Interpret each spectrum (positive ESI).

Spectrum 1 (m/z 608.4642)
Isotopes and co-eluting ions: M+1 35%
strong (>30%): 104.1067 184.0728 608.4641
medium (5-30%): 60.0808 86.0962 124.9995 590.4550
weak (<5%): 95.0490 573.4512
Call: lysophosphatidylcholine; LPC 24:0; C32H66NO7P; [M+H]+. The spectrum gives chain length, not branching or attachment site. Retention 483 s. Energy setting: 32.

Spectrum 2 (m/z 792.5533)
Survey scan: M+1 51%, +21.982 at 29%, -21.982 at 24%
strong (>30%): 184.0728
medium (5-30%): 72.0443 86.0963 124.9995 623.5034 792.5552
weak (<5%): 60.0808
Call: Peaks explained: 184.0728 C5H15NO4P+, 86.0963 C5H12N+. Ion formula C45H79NO8P+; adduct and structure open. Likely class: Glycerophospholipids. Estimated probability 0.99. Retention 485 s. Energy setting: 32.

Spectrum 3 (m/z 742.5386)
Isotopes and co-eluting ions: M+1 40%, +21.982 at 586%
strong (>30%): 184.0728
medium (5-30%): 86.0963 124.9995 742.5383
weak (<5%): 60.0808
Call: Ion formula C41H77NO8P+; adduct and structure open. Likely class: Glycerophospholipids. Estimated probability 1.00. Retention 485 s. Energy setting: 32.

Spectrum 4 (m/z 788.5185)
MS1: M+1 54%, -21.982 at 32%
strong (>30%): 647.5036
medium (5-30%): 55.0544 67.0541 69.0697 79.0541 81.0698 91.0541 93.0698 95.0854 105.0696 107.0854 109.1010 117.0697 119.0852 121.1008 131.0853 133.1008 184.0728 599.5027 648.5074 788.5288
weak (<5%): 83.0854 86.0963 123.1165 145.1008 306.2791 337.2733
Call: Ion formula C45H75NO8P+; adduct and structure open. Likely class: Glycerophospholipids. Estimated probability 1.00. Retention 486 s. Energy setting: 32.

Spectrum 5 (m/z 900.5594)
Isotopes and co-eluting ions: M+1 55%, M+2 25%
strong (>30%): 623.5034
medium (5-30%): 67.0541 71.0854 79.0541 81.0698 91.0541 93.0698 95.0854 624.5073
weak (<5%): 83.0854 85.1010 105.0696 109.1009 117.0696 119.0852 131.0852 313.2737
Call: PI 38:6, C47H79O13P, [M+NH4]+; phosphatidylinositol by its class-specific fragments. Only the total of carbons and double bonds is known. Retention 483 s. Energy setting: 32.

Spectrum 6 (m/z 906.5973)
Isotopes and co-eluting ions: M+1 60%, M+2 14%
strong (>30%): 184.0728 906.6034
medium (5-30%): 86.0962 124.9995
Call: Lipid: PC 46:12 (C54H84NO8P, [M+H]+). Retention 483 s. Energy setting: 32.

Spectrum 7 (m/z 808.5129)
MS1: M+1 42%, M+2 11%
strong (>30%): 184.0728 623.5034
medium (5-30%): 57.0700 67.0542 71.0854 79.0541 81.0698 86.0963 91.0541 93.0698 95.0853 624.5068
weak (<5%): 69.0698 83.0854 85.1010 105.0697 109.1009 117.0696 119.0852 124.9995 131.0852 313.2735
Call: Assigned ions: 95.0853 C7H11+, 91.0541 C7H7+, 67.0542 C5H7+, 57.0700 C4H9+. Lipid: PS 38:6 (C44H74NO10P, [M+H]+). Sum composition; the individual chains are not resolved. Retention 486 s. Energy setting: 32.

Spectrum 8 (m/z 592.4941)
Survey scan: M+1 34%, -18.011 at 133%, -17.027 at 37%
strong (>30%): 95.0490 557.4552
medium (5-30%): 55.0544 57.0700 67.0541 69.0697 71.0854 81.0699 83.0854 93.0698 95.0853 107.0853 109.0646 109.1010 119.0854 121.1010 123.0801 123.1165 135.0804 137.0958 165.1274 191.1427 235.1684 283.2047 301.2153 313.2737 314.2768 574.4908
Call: Ion C36H66NO5+, likely [M+NH4]+ of C36H62O5; structure open. Estimated probability 0.97. Retention 484 s. Energy setting: 32.

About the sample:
Species: Mus musculus
MS platform: Thermo Q Exactive HF hybrid Orbitrap
Sample: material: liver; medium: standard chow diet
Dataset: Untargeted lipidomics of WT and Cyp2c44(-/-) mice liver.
